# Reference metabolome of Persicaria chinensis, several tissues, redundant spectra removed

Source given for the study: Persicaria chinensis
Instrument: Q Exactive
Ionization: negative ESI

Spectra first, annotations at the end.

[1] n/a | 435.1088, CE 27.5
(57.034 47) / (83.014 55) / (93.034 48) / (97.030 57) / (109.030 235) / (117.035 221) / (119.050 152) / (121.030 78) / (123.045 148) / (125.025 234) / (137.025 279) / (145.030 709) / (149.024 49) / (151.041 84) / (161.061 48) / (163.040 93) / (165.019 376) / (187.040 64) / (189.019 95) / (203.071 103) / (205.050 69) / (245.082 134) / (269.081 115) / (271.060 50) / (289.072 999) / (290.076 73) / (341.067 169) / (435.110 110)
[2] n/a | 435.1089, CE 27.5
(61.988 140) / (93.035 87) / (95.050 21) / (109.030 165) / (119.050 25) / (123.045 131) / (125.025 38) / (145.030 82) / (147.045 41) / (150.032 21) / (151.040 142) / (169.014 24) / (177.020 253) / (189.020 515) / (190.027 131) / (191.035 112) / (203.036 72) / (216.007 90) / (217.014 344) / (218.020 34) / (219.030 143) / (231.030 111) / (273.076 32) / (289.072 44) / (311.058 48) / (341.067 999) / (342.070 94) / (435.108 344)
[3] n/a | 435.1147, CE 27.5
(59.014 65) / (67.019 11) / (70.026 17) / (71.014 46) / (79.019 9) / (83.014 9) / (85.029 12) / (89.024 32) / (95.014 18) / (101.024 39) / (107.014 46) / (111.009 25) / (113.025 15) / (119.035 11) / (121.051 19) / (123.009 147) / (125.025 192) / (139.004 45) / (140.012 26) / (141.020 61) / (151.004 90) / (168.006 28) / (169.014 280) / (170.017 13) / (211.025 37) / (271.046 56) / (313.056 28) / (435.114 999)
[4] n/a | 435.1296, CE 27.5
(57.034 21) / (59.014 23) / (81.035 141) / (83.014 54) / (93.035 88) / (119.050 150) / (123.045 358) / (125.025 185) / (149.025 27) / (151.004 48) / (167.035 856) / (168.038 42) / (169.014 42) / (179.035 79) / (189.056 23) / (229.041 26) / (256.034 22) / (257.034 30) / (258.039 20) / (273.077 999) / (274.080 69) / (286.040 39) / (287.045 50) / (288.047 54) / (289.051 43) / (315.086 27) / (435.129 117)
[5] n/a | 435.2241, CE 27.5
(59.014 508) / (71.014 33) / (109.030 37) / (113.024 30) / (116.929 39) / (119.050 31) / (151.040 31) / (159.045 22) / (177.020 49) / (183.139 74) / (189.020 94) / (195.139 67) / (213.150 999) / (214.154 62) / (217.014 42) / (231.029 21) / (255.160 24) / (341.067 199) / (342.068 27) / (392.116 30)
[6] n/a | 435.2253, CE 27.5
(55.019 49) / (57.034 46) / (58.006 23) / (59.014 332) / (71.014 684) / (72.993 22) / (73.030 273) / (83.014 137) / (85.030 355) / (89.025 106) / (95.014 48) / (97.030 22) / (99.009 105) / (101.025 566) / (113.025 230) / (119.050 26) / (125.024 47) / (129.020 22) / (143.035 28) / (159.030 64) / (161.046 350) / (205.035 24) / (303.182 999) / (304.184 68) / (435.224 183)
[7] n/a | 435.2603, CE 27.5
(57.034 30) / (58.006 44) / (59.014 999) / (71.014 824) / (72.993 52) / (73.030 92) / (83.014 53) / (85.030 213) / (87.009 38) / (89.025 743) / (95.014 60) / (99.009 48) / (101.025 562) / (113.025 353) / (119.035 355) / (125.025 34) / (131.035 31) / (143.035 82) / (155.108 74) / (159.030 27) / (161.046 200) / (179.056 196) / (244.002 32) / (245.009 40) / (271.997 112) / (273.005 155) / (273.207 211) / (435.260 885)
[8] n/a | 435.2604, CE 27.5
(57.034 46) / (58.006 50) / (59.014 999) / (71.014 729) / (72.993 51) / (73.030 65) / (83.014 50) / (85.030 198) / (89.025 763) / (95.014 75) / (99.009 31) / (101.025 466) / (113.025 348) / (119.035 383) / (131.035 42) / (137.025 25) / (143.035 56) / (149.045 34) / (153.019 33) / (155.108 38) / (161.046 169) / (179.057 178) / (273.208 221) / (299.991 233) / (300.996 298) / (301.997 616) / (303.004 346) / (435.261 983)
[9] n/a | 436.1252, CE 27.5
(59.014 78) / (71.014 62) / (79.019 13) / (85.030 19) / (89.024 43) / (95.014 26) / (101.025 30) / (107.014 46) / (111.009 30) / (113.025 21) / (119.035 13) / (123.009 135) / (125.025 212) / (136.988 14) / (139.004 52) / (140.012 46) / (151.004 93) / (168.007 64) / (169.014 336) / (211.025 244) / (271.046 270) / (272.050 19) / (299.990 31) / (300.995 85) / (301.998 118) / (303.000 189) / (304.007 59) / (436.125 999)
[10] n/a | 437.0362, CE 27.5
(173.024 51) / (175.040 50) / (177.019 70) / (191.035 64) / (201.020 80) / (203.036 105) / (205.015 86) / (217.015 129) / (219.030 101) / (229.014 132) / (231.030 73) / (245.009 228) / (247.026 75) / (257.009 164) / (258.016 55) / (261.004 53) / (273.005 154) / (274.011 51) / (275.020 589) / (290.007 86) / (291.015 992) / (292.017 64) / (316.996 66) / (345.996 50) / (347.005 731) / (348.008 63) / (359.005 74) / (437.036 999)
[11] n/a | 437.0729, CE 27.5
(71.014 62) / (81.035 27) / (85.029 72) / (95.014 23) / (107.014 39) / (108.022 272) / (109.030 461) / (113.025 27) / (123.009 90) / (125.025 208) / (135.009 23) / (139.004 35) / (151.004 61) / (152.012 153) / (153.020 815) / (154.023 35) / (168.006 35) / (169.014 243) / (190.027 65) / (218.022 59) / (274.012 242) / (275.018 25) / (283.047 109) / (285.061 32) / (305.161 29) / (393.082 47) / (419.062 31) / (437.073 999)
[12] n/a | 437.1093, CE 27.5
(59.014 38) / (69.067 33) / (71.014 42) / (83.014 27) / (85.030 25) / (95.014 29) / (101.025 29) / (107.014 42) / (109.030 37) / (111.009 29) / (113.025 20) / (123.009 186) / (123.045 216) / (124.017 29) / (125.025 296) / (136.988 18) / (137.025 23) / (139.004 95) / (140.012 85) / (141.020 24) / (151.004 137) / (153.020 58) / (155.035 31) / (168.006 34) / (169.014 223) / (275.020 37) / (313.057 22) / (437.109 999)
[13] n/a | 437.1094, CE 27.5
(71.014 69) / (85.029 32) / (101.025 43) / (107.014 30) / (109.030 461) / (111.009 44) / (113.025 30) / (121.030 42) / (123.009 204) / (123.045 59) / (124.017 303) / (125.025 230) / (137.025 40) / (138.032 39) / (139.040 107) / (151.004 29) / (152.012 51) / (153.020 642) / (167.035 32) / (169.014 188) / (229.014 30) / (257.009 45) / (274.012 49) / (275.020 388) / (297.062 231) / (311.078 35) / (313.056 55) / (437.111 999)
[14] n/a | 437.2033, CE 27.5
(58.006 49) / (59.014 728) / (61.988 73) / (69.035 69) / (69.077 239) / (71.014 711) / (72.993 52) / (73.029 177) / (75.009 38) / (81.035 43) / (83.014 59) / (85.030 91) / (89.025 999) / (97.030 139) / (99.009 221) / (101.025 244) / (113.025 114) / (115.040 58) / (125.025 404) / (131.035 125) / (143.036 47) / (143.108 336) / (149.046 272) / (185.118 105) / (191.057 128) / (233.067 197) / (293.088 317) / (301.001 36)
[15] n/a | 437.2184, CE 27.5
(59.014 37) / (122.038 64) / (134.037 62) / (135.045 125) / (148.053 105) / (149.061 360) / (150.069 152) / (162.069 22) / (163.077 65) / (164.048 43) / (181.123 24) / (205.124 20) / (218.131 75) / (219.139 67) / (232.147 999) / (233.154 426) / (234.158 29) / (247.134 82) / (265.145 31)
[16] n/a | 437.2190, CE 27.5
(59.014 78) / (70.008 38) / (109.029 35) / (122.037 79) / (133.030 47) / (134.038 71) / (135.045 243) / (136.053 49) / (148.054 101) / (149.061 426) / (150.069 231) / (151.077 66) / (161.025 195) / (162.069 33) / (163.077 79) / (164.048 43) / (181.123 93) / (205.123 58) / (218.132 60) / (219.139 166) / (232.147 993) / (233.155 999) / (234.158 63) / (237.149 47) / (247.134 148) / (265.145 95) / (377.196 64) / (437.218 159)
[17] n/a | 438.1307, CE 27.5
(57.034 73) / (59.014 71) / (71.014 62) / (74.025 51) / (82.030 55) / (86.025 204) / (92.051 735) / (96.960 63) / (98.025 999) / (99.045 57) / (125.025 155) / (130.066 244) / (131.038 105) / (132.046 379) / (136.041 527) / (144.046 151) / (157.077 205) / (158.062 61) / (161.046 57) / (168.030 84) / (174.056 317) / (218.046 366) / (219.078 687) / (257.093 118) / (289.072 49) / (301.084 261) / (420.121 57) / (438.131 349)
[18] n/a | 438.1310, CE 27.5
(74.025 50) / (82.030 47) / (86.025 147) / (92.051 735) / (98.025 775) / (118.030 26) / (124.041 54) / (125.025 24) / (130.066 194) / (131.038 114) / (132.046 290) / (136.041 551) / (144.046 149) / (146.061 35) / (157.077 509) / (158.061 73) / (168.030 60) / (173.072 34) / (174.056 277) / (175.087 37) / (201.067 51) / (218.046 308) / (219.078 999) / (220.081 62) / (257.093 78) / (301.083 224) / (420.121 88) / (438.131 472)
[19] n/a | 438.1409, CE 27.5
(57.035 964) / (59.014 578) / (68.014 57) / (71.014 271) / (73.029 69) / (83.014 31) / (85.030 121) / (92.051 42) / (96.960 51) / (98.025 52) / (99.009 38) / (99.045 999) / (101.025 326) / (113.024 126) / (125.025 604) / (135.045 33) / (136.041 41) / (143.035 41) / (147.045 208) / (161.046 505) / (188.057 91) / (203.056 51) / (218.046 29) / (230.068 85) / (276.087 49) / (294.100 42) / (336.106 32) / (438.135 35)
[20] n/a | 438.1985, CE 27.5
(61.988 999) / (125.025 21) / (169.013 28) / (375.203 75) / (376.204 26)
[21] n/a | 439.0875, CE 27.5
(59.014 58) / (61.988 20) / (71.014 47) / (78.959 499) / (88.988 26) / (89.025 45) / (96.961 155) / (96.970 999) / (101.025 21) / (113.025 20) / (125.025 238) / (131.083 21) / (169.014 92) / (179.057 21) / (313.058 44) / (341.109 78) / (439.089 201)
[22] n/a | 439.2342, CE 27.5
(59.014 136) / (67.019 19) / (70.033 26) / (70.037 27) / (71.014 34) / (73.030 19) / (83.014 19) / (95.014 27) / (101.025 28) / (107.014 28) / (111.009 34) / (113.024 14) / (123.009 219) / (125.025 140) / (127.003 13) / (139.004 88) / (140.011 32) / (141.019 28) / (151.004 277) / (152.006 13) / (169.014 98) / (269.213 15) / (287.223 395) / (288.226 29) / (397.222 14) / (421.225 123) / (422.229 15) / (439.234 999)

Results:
1 (435.1088): Ion formula C24H19O8-; adduct and structure open. Class: Flavonoids.
Peak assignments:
  57.034 C3H5O-
  83.014 C4H3O2-
  93.034 C6H5O-
  97.030 C5H5O2-
  109.030 C6H5O2-
  117.035 C8H5O-
  119.050 C8H7O-
  121.030 C7H5O2-
  123.045 C7H7O2-
  125.025 C6H5O3-
  137.025 C7H5O3-
  145.030 C9H5O2-
  149.024 C8H5O3-
  151.041 C8H7O3-
  161.061 C10H9O2-
  163.040 C9H7O3-
  165.019 C8H5O4-
  187.040 C11H7O3-
  203.071 C12H11O3-
  205.050 C11H9O4-
  245.082 C14H13O4- (loss of C10H6O4)
  269.081 C16H13O4- (loss of C8H6O4)
  289.072 C15H13O6- (loss of C9H6O2)
  341.067 C18H13O7- (loss of C6H6O)
  435.110 precursor
2 (435.1089): Ion formula C24H19O8-; adduct and structure open.
Peak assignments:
  93.035 C6H5O-
  109.030 C6H5O2-
  123.045 C7H7O2-
  145.030 C9H5O2-
  147.045 C9H7O2-
  151.040 C8H7O3-
  177.020 C9H5O4-
  190.027 C10H6O4-•
  191.035 C10H7O4-
  203.036 C11H7O4-
  219.030 C11H7O5-
  231.030 C12H7O5-
  289.072 C15H13O6- (loss of C9H6O2)
  341.067 C18H13O7- (loss of C6H6O)
  435.108 precursor
3 (435.1147): Ion formula C17H23O13-; adduct and structure open.
Peak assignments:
  59.014 C2H3O2-
  71.014 C3H3O2-
  85.029 C4H5O2-
  89.024 C3H5O3-
  95.014 C5H3O2-
  101.024 C4H5O3-
  111.009 C5H3O3-
  113.025 C5H5O3-
  121.051 C4H9O4-
  125.025 C6H5O3-
  141.020 C6H5O4-
  168.006 C7H4O5-•
  169.014 C7H5O5-
  211.025 C9H7O6-
  271.046 C11H11O8- (loss of C6H12O5)
  313.056 C13H13O9- (loss of C4H10O4)
  435.114 precursor
4 (435.1296): [M-H]- of Phloridzin (C21H24O10); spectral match. O=C(CCc1ccc(O)cc1)c1c(O)cc(O)cc1OC1OC(CO)C(O)C(O)C1O Stereochemistry is not determined.
Peak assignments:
  81.035 C5H5O-
  83.014 C4H3O2-
  93.035 C6H5O-
  119.050 C8H7O-
  123.045 C7H7O2-
  125.025 C6H5O3-
  149.025 C8H5O3-
  167.035 C8H7O4-
  179.035 C9H7O4-
  189.056 C11H9O3-
  273.077 C15H13O5- (loss of C6H10O5)
  435.129 precursor
5 (435.2241): Ion formula C20H35O10-; adduct and structure open.
Peak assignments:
  59.014 C2H3O2-
  177.020 C9H5O4-
  183.139 C11H19O2-
  195.139 C12H19O2-
  213.150 C12H21O3-
6 (435.2253): Likely formula C20H36O10 ([M-H]-, ion C20H35O10-).
Peak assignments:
  55.019 C3H3O-
  57.034 C3H5O-
  59.014 C2H3O2-
  71.014 C3H3O2-
  73.030 C3H5O2-
  83.014 C4H3O2-
  85.030 C4H5O2-
  89.025 C3H5O3-
  95.014 C5H3O2-
  99.009 C4H3O3-
  101.025 C4H5O3-
  113.025 C5H5O3-
  125.024 C6H5O3-
  159.030 C6H7O5-
  161.046 C6H9O5-
  303.182 C15H27O6- (loss of C5H8O4)
  435.224 precursor
Ranked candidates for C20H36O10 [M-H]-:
  C=CC(CCCCC)OC1OC(COC2OC(C)C(O)C(O)C2O)C(O)C(O)C1O 0.35
  other 0.65
7 (435.2603): Likely formula C21H40O9 ([M-H]-, ion C21H39O9-).
Peak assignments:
  59.014 C2H3O2-
  71.014 C3H3O2-
  72.993 C2HO3-
  73.030 C3H5O2-
  83.014 C4H3O2-
  85.030 C4H5O2-
  89.025 C3H5O3-
  95.014 C5H3O2-
  99.009 C4H3O3-
  101.025 C4H5O3-
  113.025 C5H5O3-
  119.035 C4H7O4-
  143.035 C6H7O4-
  155.108 C9H15O2-
  161.046 C6H9O5-
  179.056 C6H11O6-
  273.207 C15H29O4- (loss of C6H10O5)
  435.260 precursor
8 (435.2604): Likely formula C21H40O9 ([M-H]-, ion C21H39O9-). Estimated probability 0.97.
Peak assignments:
  57.034 C3H5O-
  59.014 C2H3O2-
  71.014 C3H3O2-
  72.993 C2HO3-
  73.030 C3H5O2-
  83.014 C4H3O2-
  85.030 C4H5O2-
  89.025 C3H5O3-
  95.014 C5H3O2-
  101.025 C4H5O3-
  113.025 C5H5O3-
  119.035 C4H7O4-
  131.035 C5H7O4-
  143.035 C6H7O4-
  161.046 C6H9O5-
  179.057 C6H11O6-
  273.208 C15H29O4- (loss of C6H10O5)
  435.261 precursor
9 (436.1252): Ion formula probably C20H22NO10-.
Peak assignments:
  59.014 C2H3O2-
  71.014 C3H3O2-
  85.030 C4H5O2-
  89.024 C3H5O3-
  95.014 C5H3O2-
  101.025 C4H5O3-
  111.009 C5H3O3-
  113.025 C5H5O3-
  125.025 C6H5O3-
  140.012 C6H4O4-•
  168.007 C7H4O5-•
  169.014 C7H5O5-
  211.025 C9H7O6-
  271.046 C11H11O8- (loss of C9H11NO2)
  436.125 precursor
10 (437.0362): Level 4: C18H14O13 | [M-H]-.
Peak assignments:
  175.040 C10H7O3-
  177.019 C9H5O4-
  191.035 C10H7O4-
  203.036 C11H7O4-
  219.030 C11H7O5-
  231.030 C12H7O5-
  247.026 C12H7O6- (loss of C6H6O7)
  275.020 C13H7O7- (loss of C5H6O6)
  291.015 C13H7O8- (loss of C5H6O5)
  437.036 precursor
11 (437.0729): Likely formula C19H18O12 ([M-H]-, ion C19H17O12-).
Peak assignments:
  71.014 C3H3O2-
  85.029 C4H5O2-
  108.022 C6H4O2-•
  109.030 C6H5O2-
  125.025 C6H5O3-
  152.012 C7H4O4-•
  153.020 C7H5O4-
  169.014 C7H5O5-
  283.047 C12H11O8- (loss of C7H6O4)
  393.082 C18H17O10- (loss of CO2)
  437.073 precursor
12 (437.1093): Likely formula C20H22O11 ([M-H]-, ion C20H21O11-).
Peak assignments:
  59.014 C2H3O2-
  71.014 C3H3O2-
  83.014 C4H3O2-
  85.030 C4H5O2-
  95.014 C5H3O2-
  101.025 C4H5O3-
  109.030 C6H5O2-
  111.009 C5H3O3-
  113.025 C5H5O3-
  123.045 C7H7O2-
  125.025 C6H5O3-
  137.025 C7H5O3-
  140.012 C6H4O4-•
  141.020 C6H5O4-
  153.020 C7H5O4-
  155.035 C7H7O4-
  168.006 C7H4O5-•
  169.014 C7H5O5-
  275.020 C13H7O7- (loss of C7H14O4)
  313.057 C13H13O9- (loss of C7H8O2)
  437.109 precursor
13 (437.1094): Likely formula C20H22O11 ([M-H]-, ion C20H21O11-).
Peak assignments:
  71.014 C3H3O2-
  85.029 C4H5O2-
  101.025 C4H5O3-
  109.030 C6H5O2-
  111.009 C5H3O3-
  113.025 C5H5O3-
  121.030 C7H5O2-
  123.045 C7H7O2-
  124.017 C6H4O3-•
  125.025 C6H5O3-
  137.025 C7H5O3-
  139.040 C7H7O3-
  153.020 C7H5O4-
  167.035 C8H7O4-
  169.014 C7H5O5-
  275.020 C13H7O7- (loss of C7H14O4)
  297.062 C13H13O8- (loss of C7H8O3)
  311.078 C14H15O8- (loss of C6H6O3)
  313.056 C13H13O9- (loss of C7H8O2)
  437.111 precursor
14 (437.2033): Ion formula C19H33O11-; adduct and structure open. Estimated probability 0.99.
Peak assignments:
  59.014 C2H3O2-
  69.035 C4H5O-
  71.014 C3H3O2-
  72.993 C2HO3-
  73.029 C3H5O2-
  81.035 C5H5O-
  83.014 C4H3O2-
  85.030 C4H5O2-
  89.025 C3H5O3-
  97.030 C5H5O2-
  99.009 C4H3O3-
  101.025 C4H5O3-
  113.025 C5H5O3-
  115.040 C5H7O3-
  125.025 C6H5O3-
  131.035 C5H7O4-
  143.036 C6H7O4-
  143.108 C8H15O2-
  149.046 C5H9O5-
  185.118 C10H17O3-
  191.057 C7H11O6-
  233.067 C9H13O7-
  293.088 C11H17O9- (loss of C8H16O2)
15 (437.2184): Likely formula C23H34O8 ([M-H]-, ion C23H33O8-). Class: Prenol lipids. Estimated probability 0.99.
Peak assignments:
  135.045 C8H7O2-
  148.053 C9H8O2-•
  149.061 C9H9O2-
  150.069 C9H10O2-•
  163.077 C10H11O2-
  219.139 C14H19O2-
  232.147 C15H20O2-•
  233.154 C15H21O2-
  247.134 C15H19O3- (loss of C8H14O5)
16 (437.2190): Likely formula C23H34O8 ([M-H]-, ion C23H33O8-). Estimated probability 0.99.
Peak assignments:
  59.014 C2H3O2-
  133.030 C8H5O2-
  135.045 C8H7O2-
  148.054 C9H8O2-•
  149.061 C9H9O2-
  150.069 C9H10O2-•
  151.077 C9H11O2-
  161.025 C9H5O3-
  163.077 C10H11O2-
  181.123 C11H17O2-
  205.123 C13H17O2-
  219.139 C14H19O2-
  232.147 C15H20O2-•
  233.155 C15H21O2-
  237.149 C14H21O3-
  247.134 C15H19O3- (loss of C8H14O5)
  265.145 C15H21O4- (loss of C8H12O4)
  377.196 C21H29O6- (loss of C2H4O2)
  437.218 precursor
17 (438.1307): Ion formula C22H20N3O7-; adduct and structure open. Estimated probability 1.00.
Peak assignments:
  57.034 C3H5O-
  59.014 C2H3O2-
  71.014 C3H3O2-
  74.025 C2H4NO2-
  82.030 C4H4NO-
  86.025 C3H4NO2-
  92.051 C6H6N-
  98.025 C4H4NO2-
  99.045 C5H7O2-
  125.025 C6H5O3-
  130.066 C9H8N-
  131.038 C8H5NO-•
  132.046 C8H6NO-
  136.041 C7H6NO2-
  144.046 C9H6NO-
  157.077 C10H9N2-
  158.062 C10H8NO-
  161.046 C6H9O5-
  168.030 C7H6NO4-
  174.056 C10H8NO2-
  218.046 C11H8NO4-
  219.078 C11H11N2O3-
  257.093 C14H13N2O3- (loss of C8H7NO4)
  289.072 C15H13O6- (loss of C7H7N3O)
  301.084 C15H13N2O5- (loss of C7H7NO2)
  420.121 C22H18N3O6- (loss of H2O)
  438.131 precursor
18 (438.1310): Ion formula C22H20N3O7-; adduct and structure open.
Peak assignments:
  74.025 C2H4NO2-
  82.030 C4H4NO-
  86.025 C3H4NO2-
  92.051 C6H6N-
  98.025 C4H4NO2-
  124.041 C6H6NO2-
  130.066 C9H8N-
  131.038 C8H5NO-•
  132.046 C8H6NO-
  136.041 C7H6NO2-
  144.046 C9H6NO-
  157.077 C10H9N2-
  158.061 C10H8NO-
  168.030 C7H6NO4-
  174.056 C10H8NO2-
  201.067 C11H9N2O2-
  218.046 C11H8NO4-
  219.078 C11H11N2O3-
  257.093 C14H13N2O3- (loss of C8H7NO4)
  301.083 C15H13N2O5- (loss of C7H7NO2)
  420.121 C22H18N3O6- (loss of H2O)
  438.131 precursor
19 (438.1409): Likely formula C20H25NO10 ([M-H]-, ion C20H24NO10-).
Peak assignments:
  57.035 C3H5O-
  59.014 C2H3O2-
  68.014 C3H2NO-
  71.014 C3H3O2-
  73.029 C3H5O2-
  85.030 C4H5O2-
  92.051 C6H6N-
  98.025 C4H4NO2-
  99.045 C5H7O2-
  101.025 C4H5O3-
  113.024 C5H5O3-
  125.025 C6H5O3-
  136.041 C7H6NO2-
  143.035 C6H7O4-
  147.045 C9H7O2-
  161.046 C6H9O5-
  188.057 C7H10NO5-
  203.056 C8H11O6-
  230.068 C9H12NO6-
  276.087 C14H14NO5- (loss of C6H10O5)
  294.100 C14H16NO6- (loss of C6H8O4)
20 (438.1985): Level 4: C18H32NO11-.
21 (439.0875): Likely formula C12H25O15P ([M-H]-, ion C12H24O15P-).
Peak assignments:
  59.014 C2H3O2-
  71.014 C3H3O2-
  78.959 O3P-
  89.025 C3H5O3-
  96.970 H2O4P-
  125.025 C6H5O3-
  169.014 C7H5O5-
  341.109 C12H21O11- (loss of H3PO4)
  439.089 precursor
Ranked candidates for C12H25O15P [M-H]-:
  O=P(O)(O)OC(O)C(O)C(O)C(O)C(O)COC1OC(CO)C(O)C(O)C1O (in silico) 0.07
  O=P(O)(O)OCC(O)C(O)C(O)C(O)C(O)OCC1OC(O)C(O)C(O)C1O (in silico) 0.03
  other 0.90
22 (439.2342): Ion formula C23H35O8-; adduct and structure open. Estimated probability 1.00.
Peak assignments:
  59.014 C2H3O2-
  67.019 C4H3O-
  71.014 C3H3O2-
  73.030 C3H5O2-
  83.014 C4H3O2-
  95.014 C5H3O2-
  101.025 C4H5O3-
  111.009 C5H3O3-
  125.025 C6H5O3-
  141.019 C6H5O4-
  169.014 C7H5O5-
  287.223 C16H31O4- (loss of C7H4O4)
  421.225 C23H33O7- (loss of H2O)
  439.234 precursor
